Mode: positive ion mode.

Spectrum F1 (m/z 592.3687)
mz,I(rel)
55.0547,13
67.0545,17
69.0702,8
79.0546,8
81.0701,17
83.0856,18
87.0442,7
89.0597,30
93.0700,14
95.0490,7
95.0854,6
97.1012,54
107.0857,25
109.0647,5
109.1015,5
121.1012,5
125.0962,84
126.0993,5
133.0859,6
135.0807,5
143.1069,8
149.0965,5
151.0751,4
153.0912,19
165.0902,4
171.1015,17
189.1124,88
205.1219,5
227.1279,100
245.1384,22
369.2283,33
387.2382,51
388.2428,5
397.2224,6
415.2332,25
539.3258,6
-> C29H54NO11+; most likely C29H50O11 as [M+NH4]+. No structure assigned. Observed at 5.5 min.
Fragment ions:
- 55.0547: C4H7+
- 67.0545: C5H7+
- 69.0702: C5H9+
- 79.0546: C6H7+
- 81.0701: C6H9+
- 83.0856: C6H11+
- 87.0442: C4H7O2+
- 89.0597: C4H9O2+
- 93.0700: C7H9+
- 95.0490: C6H7O+
- 95.0854: C7H11+
- 97.1012: C7H13+
- 107.0857: C8H11+
- 109.0647: C7H9O+
- 109.1015: C8H13+
- 121.1012: C9H13+
- 125.0962: C8H13O+
- 133.0859: C6H13O3+
- 135.0807: C9H11O+
- 143.1069: C8H15O2+
- 149.0965: C10H13O+
- 151.0751: C9H11O2+
- 153.0912: C9H13O2+
- 165.0902: C10H13O2+
- 171.1015: C9H15O3+
- 189.1124: C9H17O4+
- 205.1219: C13H17O2+
- 227.1279: C12H19O4+
- 245.1384: C12H21O5+
- 369.2283: C20H33O6+
- 387.2382: C20H35O7+
- 415.2332: C21H35O8+

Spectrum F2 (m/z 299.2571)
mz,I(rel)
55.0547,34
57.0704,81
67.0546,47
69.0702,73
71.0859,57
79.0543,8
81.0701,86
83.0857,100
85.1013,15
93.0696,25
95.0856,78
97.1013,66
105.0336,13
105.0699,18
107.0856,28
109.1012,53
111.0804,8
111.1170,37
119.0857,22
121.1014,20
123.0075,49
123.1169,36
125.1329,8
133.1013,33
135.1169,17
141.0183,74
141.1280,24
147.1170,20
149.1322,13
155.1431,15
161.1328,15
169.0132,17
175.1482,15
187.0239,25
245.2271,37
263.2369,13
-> The ion is C18H35O3+. Observed at 5.8 min.
Fragment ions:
- 55.0547: C4H7+
- 57.0704: C4H9+
- 67.0546: C5H7+
- 69.0702: C5H9+
- 71.0859: C5H11+
- 79.0543: C6H7+
- 81.0701: C6H9+
- 83.0857: C6H11+
- 85.1013: C6H13+
- 93.0696: C7H9+
- 95.0856: C7H11+
- 97.1013: C7H13+
- 105.0699: C8H9+
- 107.0856: C8H11+
- 109.1012: C8H13+
- 111.0804: C7H11O+
- 111.1170: C8H15+
- 119.0857: C9H11+
- 121.1014: C9H13+
- 123.1169: C9H15+
- 125.1329: C9H17+
- 133.1013: C10H13+
- 135.1169: C10H15+
- 141.1280: C9H17O+
- 147.1170: C11H15+
- 149.1322: C11H17+
- 155.1431: C10H19O+
- 161.1328: C12H17+
- 245.2271: C18H29+ (3 H2O lost)
- 263.2369: C18H31O+ (2 H2O lost)

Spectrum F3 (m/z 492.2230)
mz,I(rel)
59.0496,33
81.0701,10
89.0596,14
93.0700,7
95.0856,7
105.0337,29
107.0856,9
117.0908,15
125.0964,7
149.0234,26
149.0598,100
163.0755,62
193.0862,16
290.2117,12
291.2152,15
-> C25H34NO9+; most likely C25H30O9 as [M+NH4]+. No structure assigned. Class: Benzene and substituted derivatives. Observed at 5.4 min.
Fragment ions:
- 59.0496: C3H7O+
- 81.0701: C6H9+
- 89.0596: C4H9O2+
- 93.0700: C7H9+
- 95.0856: C7H11+
- 105.0337: C7H5O+
- 107.0856: C8H11+
- 117.0908: C6H13O2+
- 125.0964: C8H13O+
- 149.0234: C8H5O3+
- 149.0598: C9H9O2+
- 163.0755: C10H11O2+
- 193.0862: C11H13O3+
- 290.2117: C18H28NO2+

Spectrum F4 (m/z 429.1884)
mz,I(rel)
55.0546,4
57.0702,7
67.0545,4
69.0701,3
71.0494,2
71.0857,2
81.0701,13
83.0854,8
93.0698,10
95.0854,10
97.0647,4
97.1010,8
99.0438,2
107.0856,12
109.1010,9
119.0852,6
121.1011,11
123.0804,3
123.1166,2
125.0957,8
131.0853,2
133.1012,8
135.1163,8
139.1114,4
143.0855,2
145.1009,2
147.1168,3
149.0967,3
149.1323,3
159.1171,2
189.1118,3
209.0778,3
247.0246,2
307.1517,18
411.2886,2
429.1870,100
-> C22H30NaO7+; most likely C22H30O7 as [M+Na]+. No structure assigned. Observed at 5.6 min.
Fragment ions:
- 55.0546: C4H7+
- 57.0702: C4H9+
- 67.0545: C5H7+
- 69.0701: C5H9+
- 71.0494: C4H7O+
- 71.0857: C5H11+
- 81.0701: C6H9+
- 83.0854: C6H11+
- 93.0698: C7H9+
- 95.0854: C7H11+
- 97.0647: C6H9O+
- 97.1010: C7H13+
- 99.0438: C5H7O2+
- 107.0856: C8H11+
- 109.1010: C8H13+
- 119.0852: C9H11+
- 121.1011: C9H13+
- 123.0804: C8H11O+
- 123.1166: C9H15+
- 125.0957: C8H13O+
- 131.0853: C10H11+
- 133.1012: C10H13+
- 135.1163: C10H15+
- 139.1114: C9H15O+
- 143.0855: C11H11+
- 145.1009: C11H13+
- 147.1168: C11H15+
- 149.0967: C10H13O+
- 149.1323: C11H17+
- 159.1171: C12H15+
- 189.1118: C9H17O4+
- 209.0778: C9H14NaO4+
- 247.0246: C12H7O6+
- 307.1517: C15H24NaO5+
- 429.1870: C22H30NaO7+ precursor

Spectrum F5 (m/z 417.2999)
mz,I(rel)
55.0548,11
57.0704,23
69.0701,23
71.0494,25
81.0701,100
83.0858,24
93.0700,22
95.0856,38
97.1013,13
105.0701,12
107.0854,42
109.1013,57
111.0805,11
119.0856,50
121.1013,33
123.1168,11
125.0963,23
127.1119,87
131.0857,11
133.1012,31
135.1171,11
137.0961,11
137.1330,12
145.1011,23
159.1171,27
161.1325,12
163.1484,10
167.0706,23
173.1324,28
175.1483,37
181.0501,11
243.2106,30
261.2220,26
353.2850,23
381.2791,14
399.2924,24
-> Tentative composition C26H41O4+. This ion alone may not settle the call. Observed at 5.7 min.
Fragment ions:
- 55.0548: C4H7+
- 57.0704: C4H9+
- 69.0701: C5H9+
- 71.0494: C4H7O+
- 81.0701: C6H9+
- 83.0858: C6H11+
- 93.0700: C7H9+
- 95.0856: C7H11+
- 97.1013: C7H13+
- 105.0701: C8H9+
- 107.0854: C8H11+
- 109.1013: C8H13+
- 111.0805: C7H11O+
- 119.0856: C9H11+
- 121.1013: C9H13+
- 123.1168: C9H15+
- 125.0963: C8H13O+
- 127.1119: C8H15O+
- 131.0857: C10H11+
- 133.1012: C10H13+
- 135.1171: C10H15+
- 137.0961: C9H13O+
- 137.1330: C10H17+
- 145.1011: C11H13+
- 159.1171: C12H15+
- 161.1325: C12H17+
- 163.1484: C12H19+
- 167.0706: C9H11O3+
- 173.1324: C13H17+
- 175.1483: C13H19+
- 181.0501: C9H9O4+
- 243.2106: C18H27+
- 261.2220: C18H29O+
- 353.2850: C25H37O+ (CH2O2 + H2O lost)
- 381.2791: C26H37O2+ (2 H2O lost)

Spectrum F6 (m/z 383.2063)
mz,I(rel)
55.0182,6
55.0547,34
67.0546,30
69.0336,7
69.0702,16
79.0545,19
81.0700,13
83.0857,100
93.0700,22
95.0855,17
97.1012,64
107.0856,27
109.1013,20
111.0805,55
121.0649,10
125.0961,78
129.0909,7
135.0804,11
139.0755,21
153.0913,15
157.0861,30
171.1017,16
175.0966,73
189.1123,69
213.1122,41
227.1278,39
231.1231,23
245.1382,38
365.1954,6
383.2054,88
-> The ion is best explained as C20H31O7+. Observed at 5.4 min.
Fragment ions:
- 55.0182: C3H3O+
- 55.0547: C4H7+
- 67.0546: C5H7+
- 69.0336: C4H5O+
- 69.0702: C5H9+
- 79.0545: C6H7+
- 81.0700: C6H9+
- 83.0857: C6H11+
- 93.0700: C7H9+
- 95.0855: C7H11+
- 97.1012: C7H13+
- 107.0856: C8H11+
- 109.1013: C8H13+
- 111.0805: C7H11O+
- 121.0649: C8H9O+
- 125.0961: C8H13O+
- 129.0909: C7H13O2+
- 135.0804: C9H11O+
- 139.0755: C8H11O2+
- 153.0913: C9H13O2+
- 157.0861: C8H13O3+
- 171.1017: C9H15O3+
- 175.0966: C8H15O4+
- 189.1123: C9H17O4+
- 213.1122: C11H17O4+
- 227.1278: C12H19O4+
- 231.1231: C11H19O5+
- 245.1382: C12H21O5+
- 365.1954: C20H29O6+ (H2O lost)
- 383.2054: C20H31O7+ precursor

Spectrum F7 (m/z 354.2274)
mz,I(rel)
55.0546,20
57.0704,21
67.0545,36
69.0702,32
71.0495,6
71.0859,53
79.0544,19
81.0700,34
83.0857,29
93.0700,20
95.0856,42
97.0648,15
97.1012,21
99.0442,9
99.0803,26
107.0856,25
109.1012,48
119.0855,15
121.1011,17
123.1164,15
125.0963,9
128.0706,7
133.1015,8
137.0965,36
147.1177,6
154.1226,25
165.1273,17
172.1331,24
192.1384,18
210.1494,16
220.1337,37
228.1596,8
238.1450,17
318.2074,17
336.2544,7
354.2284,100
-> Tentative composition C19H32NO5+. Observed at 5.5 min.
Fragment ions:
- 55.0546: C4H7+
- 57.0704: C4H9+
- 67.0545: C5H7+
- 69.0702: C5H9+
- 71.0495: C4H7O+
- 71.0859: C5H11+
- 79.0544: C6H7+
- 81.0700: C6H9+
- 83.0857: C6H11+
- 93.0700: C7H9+
- 95.0856: C7H11+
- 97.0648: C6H9O+
- 97.1012: C7H13+
- 99.0442: C5H7O2+
- 99.0803: C6H11O+
- 107.0856: C8H11+
- 109.1012: C8H13+
- 119.0855: C9H11+
- 121.1011: C9H13+
- 123.1164: C9H15+
- 125.0963: C8H13O+
- 128.0706: C6H10NO2+
- 133.1015: C10H13+
- 137.0965: C9H13O+
- 147.1177: C11H15+
- 154.1226: C9H16NO+
- 165.1273: C11H17O+
- 172.1331: C9H18NO2+
- 192.1384: C12H18NO+
- 210.1494: C12H20NO2+
- 220.1337: C13H18NO2+
- 228.1596: C12H22NO3+
- 238.1450: C13H20NO3+
- 318.2074: C19H28NO3+ (2 H2O lost)
- 354.2284: C19H32NO5+ precursor

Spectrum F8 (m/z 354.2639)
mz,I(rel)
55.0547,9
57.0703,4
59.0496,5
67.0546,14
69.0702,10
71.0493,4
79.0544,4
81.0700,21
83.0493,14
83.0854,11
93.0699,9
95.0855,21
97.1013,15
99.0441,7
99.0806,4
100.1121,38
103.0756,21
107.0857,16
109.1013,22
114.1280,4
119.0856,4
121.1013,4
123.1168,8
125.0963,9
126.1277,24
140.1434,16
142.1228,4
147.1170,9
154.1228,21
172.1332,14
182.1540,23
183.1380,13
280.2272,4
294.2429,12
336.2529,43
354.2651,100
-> C20H36NO4+; most likely C20H35NO4 as [M+H]+. No structure assigned. Observed at 5.7 min.
Fragment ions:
- 55.0547: C4H7+
- 57.0703: C4H9+
- 59.0496: C3H7O+
- 67.0546: C5H7+
- 69.0702: C5H9+
- 71.0493: C4H7O+
- 79.0544: C6H7+
- 81.0700: C6H9+
- 83.0493: C5H7O+
- 83.0854: C6H11+
- 93.0699: C7H9+
- 95.0855: C7H11+
- 97.1013: C7H13+
- 99.0441: C5H7O2+
- 99.0806: C6H11O+
- 100.1121: C6H14N+
- 103.0756: C5H11O2+
- 107.0857: C8H11+
- 109.1013: C8H13+
- 114.1280: C7H16N+
- 119.0856: C9H11+
- 121.1013: C9H13+
- 123.1168: C9H15+
- 125.0963: C8H13O+
- 126.1277: C8H16N+
- 140.1434: C9H18N+
- 142.1228: C8H16NO+
- 147.1170: C11H15+
- 154.1228: C9H16NO+
- 172.1332: C9H18NO2+
- 182.1540: C11H20NO+
- 183.1380: C11H19O2+
- 280.2272: C17H30NO2+ (C3H6O2 lost)
- 294.2429: C18H32NO2+ (C2H4O2 lost)
- 336.2529: C20H34NO3+ (H2O lost)
- 354.2651: C20H36NO4+ precursor

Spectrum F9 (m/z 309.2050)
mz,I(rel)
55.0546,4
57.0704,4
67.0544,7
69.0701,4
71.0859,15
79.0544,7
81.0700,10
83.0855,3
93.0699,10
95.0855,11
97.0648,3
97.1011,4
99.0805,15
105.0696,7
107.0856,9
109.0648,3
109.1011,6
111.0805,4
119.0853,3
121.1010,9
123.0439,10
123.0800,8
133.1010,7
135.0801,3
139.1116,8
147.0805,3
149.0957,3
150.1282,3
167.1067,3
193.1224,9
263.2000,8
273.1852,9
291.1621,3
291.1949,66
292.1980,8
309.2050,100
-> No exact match. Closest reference: FA 18:2;O3 ([M+H-2H2O]+ 293.2111), shifted by +15.9949 (+O). (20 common, 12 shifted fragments) That gives C18H29O4+. The formula is firmer than the structure. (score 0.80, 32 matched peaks). Observed at 5.6 min.
Fragment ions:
- 55.0546: C4H7+
- 67.0544: C5H7+
- 69.0701: C5H9+
- 79.0544: C6H7+
- 81.0700: C6H9+
- 83.0855: C6H11+
- 93.0699: C7H9+
- 95.0855: C7H11+
- 97.0648: C6H9O+
- 97.1011: C7H13+
- 99.0805: C6H11O+
- 105.0696: C8H9+
- 107.0856: C8H11+
- 109.0648: C7H9O+
- 109.1011: C8H13+
- 111.0805: C7H11O+
- 119.0853: C9H11+
- 121.1010: C9H13+
- 123.0439: C7H7O2+
- 123.0800: C8H11O+
- 133.1010: C10H13+
- 135.0801: C9H11O+
- 139.1116: C9H15O+
- 147.0805: C10H11O+
- 149.0957: C10H13O+
- 167.1067: C10H15O2+
- 263.2000: C17H27O2+ (CH2O2 lost)
- 273.1852: C18H25O2+ (2 H2O lost)
- 291.1949: C18H27O3+ (H2O lost)
- 309.2050: C18H29O4+ precursor

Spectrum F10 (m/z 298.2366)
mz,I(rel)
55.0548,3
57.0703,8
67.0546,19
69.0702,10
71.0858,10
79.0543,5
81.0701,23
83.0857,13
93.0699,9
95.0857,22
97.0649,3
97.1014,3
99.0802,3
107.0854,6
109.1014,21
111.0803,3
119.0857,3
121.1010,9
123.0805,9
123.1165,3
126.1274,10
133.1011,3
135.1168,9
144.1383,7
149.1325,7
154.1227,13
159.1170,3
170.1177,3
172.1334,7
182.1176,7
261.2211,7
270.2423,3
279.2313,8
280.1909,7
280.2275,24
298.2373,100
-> Tentative composition C17H32NO3+. Observed at 5.7 min.
Fragment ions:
- 55.0548: C4H7+
- 57.0703: C4H9+
- 67.0546: C5H7+
- 69.0702: C5H9+
- 71.0858: C5H11+
- 79.0543: C6H7+
- 81.0701: C6H9+
- 83.0857: C6H11+
- 93.0699: C7H9+
- 95.0857: C7H11+
- 97.0649: C6H9O+
- 97.1014: C7H13+
- 99.0802: C6H11O+
- 107.0854: C8H11+
- 109.1014: C8H13+
- 111.0803: C7H11O+
- 119.0857: C9H11+
- 121.1010: C9H13+
- 123.0805: C8H11O+
- 123.1165: C9H15+
- 126.1274: C8H16N+
- 133.1011: C10H13+
- 135.1168: C10H15+
- 144.1383: C8H18NO+
- 149.1325: C11H17+
- 154.1227: C9H16NO+
- 159.1170: C12H15+
- 170.1177: C9H16NO2+
- 172.1334: C9H18NO2+
- 182.1176: C10H16NO2+
- 270.2423: C16H32NO2+ (CO lost)
- 280.2275: C17H30NO2+ (H2O lost)
- 298.2373: C17H32NO3+ precursor

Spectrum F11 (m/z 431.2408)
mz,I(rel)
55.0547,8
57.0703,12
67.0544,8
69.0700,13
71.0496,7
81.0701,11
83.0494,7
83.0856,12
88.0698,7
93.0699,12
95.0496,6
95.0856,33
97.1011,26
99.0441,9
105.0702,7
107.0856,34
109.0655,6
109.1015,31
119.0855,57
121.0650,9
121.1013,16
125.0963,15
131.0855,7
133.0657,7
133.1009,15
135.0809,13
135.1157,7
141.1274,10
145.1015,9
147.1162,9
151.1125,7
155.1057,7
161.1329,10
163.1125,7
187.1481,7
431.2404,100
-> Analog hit: a known compound | CC(=O)OC1C(O)C(C)(O)C(C=CC(=O)O)C2(C)CCCC(C)(C)C12 | [M+Na]+ | delta +54.0470 | +C4H6. 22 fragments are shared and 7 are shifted. So [M+Na]+ of C23H36O6. The formula is firmer than the structure. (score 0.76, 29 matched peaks). Observed at 5.5 min.
Fragment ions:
- 55.0547: C4H7+
- 57.0703: C4H9+
- 67.0544: C5H7+
- 69.0700: C5H9+
- 71.0496: C4H7O+
- 81.0701: C6H9+
- 83.0494: C5H7O+
- 83.0856: C6H11+
- 93.0699: C7H9+
- 95.0496: C6H7O+
- 95.0856: C7H11+
- 97.1011: C7H13+
- 99.0441: C5H7O2+
- 105.0702: C8H9+
- 107.0856: C8H11+
- 109.0655: C7H9O+
- 109.1015: C8H13+
- 119.0855: C9H11+
- 121.0650: C8H9O+
- 121.1013: C9H13+
- 125.0963: C8H13O+
- 131.0855: C10H11+
- 133.0657: C9H9O+
- 133.1009: C10H13+
- 135.0809: C9H11O+
- 145.1015: C11H13+
- 147.1162: C11H15+
- 151.1125: C10H15O+
- 161.1329: C12H17+
- 163.1125: C11H15O+
- 187.1481: C14H19+
- 431.2404: C23H36NaO6+ precursor

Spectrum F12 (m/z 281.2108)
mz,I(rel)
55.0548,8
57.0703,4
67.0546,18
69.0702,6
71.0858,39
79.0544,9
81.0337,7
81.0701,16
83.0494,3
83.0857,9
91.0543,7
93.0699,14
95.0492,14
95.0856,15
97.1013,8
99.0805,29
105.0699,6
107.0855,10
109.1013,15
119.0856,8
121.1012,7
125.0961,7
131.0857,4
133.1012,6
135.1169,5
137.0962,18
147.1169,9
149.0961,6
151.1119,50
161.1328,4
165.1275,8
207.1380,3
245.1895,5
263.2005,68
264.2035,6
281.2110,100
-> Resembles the [M+H-2H2O]+ spectrum of FA 18:2;O3 (m/z 293.2111); the precursor differs by -C. (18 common, 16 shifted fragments) Ion formula C17H29O3+. The formula is firmer than the structure. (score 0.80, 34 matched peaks). Observed at 5.7 min.
Fragment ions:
- 55.0548: C4H7+
- 57.0703: C4H9+
- 67.0546: C5H7+
- 69.0702: C5H9+
- 71.0858: C5H11+
- 79.0544: C6H7+
- 81.0701: C6H9+
- 83.0494: C5H7O+
- 83.0857: C6H11+
- 91.0543: C7H7+
- 93.0699: C7H9+
- 95.0492: C6H7O+
- 95.0856: C7H11+
- 97.1013: C7H13+
- 105.0699: C8H9+
- 107.0855: C8H11+
- 109.1013: C8H13+
- 119.0856: C9H11+
- 121.1012: C9H13+
- 125.0961: C8H13O+
- 131.0857: C10H11+
- 133.1012: C10H13+
- 135.1169: C10H15+
- 137.0962: C9H13O+
- 147.1169: C11H15+
- 149.0961: C10H13O+
- 151.1119: C10H15O+
- 161.1328: C12H17+
- 245.1895: C17H25O+ (2 H2O lost)
- 263.2005: C17H27O2+ (H2O lost)
- 281.2110: C17H29O3+ precursor

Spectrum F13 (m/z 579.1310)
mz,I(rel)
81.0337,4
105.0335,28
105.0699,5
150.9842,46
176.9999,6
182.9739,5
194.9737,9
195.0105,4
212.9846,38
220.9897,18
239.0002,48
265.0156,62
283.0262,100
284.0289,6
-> Not annotated. Observed at 5.8 min.

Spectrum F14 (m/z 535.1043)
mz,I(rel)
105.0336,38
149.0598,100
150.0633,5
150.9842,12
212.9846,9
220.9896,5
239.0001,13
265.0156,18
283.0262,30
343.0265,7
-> No annotation. Observed at 5.8 min.

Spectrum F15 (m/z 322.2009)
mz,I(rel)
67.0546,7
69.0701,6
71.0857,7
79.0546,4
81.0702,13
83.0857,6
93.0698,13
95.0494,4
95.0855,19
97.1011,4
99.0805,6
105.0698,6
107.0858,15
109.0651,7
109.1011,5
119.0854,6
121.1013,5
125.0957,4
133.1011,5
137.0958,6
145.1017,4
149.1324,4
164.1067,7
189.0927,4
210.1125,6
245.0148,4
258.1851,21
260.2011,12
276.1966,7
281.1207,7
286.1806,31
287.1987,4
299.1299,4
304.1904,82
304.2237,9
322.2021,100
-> The ion is C18H28NO4+. Observed at 5.4 min.
Fragment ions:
- 67.0546: C5H7+
- 69.0701: C5H9+
- 71.0857: C5H11+
- 79.0546: C6H7+
- 81.0702: C6H9+
- 83.0857: C6H11+
- 93.0698: C7H9+
- 95.0494: C6H7O+
- 95.0855: C7H11+
- 97.1011: C7H13+
- 99.0805: C6H11O+
- 105.0698: C8H9+
- 107.0858: C8H11+
- 109.0651: C7H9O+
- 109.1011: C8H13+
- 119.0854: C9H11+
- 121.1013: C9H13+
- 125.0957: C8H13O+
- 133.1011: C10H13+
- 137.0958: C9H13O+
- 145.1017: C11H13+
- 149.1324: C11H17+
- 164.1067: C10H14NO+
- 210.1125: C11H16NO3+
- 258.1851: C17H24NO+ (CH2O2 + H2O lost)
- 260.2011: C17H26NO+ (CH2O3 lost)
- 276.1966: C17H26NO2+ (CH2O2 lost)
- 286.1806: C18H24NO2+ (2 H2O lost)
- 304.1904: C18H26NO3+ (H2O lost)
- 322.2021: C18H28NO4+ precursor

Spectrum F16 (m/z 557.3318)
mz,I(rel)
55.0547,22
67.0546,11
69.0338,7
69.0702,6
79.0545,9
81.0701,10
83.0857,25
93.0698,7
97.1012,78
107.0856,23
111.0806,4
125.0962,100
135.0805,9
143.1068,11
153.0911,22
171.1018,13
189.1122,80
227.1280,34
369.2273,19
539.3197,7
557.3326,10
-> The ion is C29H49O10+. Observed at 5.5 min.
Fragment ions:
- 55.0547: C4H7+
- 67.0546: C5H7+
- 69.0338: C4H5O+
- 69.0702: C5H9+
- 79.0545: C6H7+
- 81.0701: C6H9+
- 83.0857: C6H11+
- 93.0698: C7H9+
- 97.1012: C7H13+
- 107.0856: C8H11+
- 111.0806: C7H11O+
- 125.0962: C8H13O+
- 135.0805: C9H11O+
- 143.1068: C8H15O2+
- 153.0911: C9H13O2+
- 171.1018: C9H15O3+
- 189.1122: C9H17O4+
- 227.1280: C12H19O4+
- 369.2273: C20H33O6+
- 539.3197: C29H47O9+ (H2O lost)
- 557.3326: C29H49O10+ precursor

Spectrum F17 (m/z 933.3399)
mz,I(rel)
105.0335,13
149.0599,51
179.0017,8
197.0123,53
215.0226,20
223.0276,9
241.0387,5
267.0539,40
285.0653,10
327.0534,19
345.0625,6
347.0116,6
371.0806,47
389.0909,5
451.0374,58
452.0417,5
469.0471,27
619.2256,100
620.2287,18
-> No confident match or formula. Observed at 5.8 min.

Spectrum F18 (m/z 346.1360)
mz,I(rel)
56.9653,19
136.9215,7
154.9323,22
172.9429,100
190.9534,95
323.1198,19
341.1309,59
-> No annotation. Observed at 5.7 min.

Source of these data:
Instrument: Q Exactive
Method: C18 RP-UHPLC Q Exactive positive
Run type: blank
Project: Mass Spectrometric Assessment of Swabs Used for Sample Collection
Keywords: Swab, metabolomics, GNPS, feces
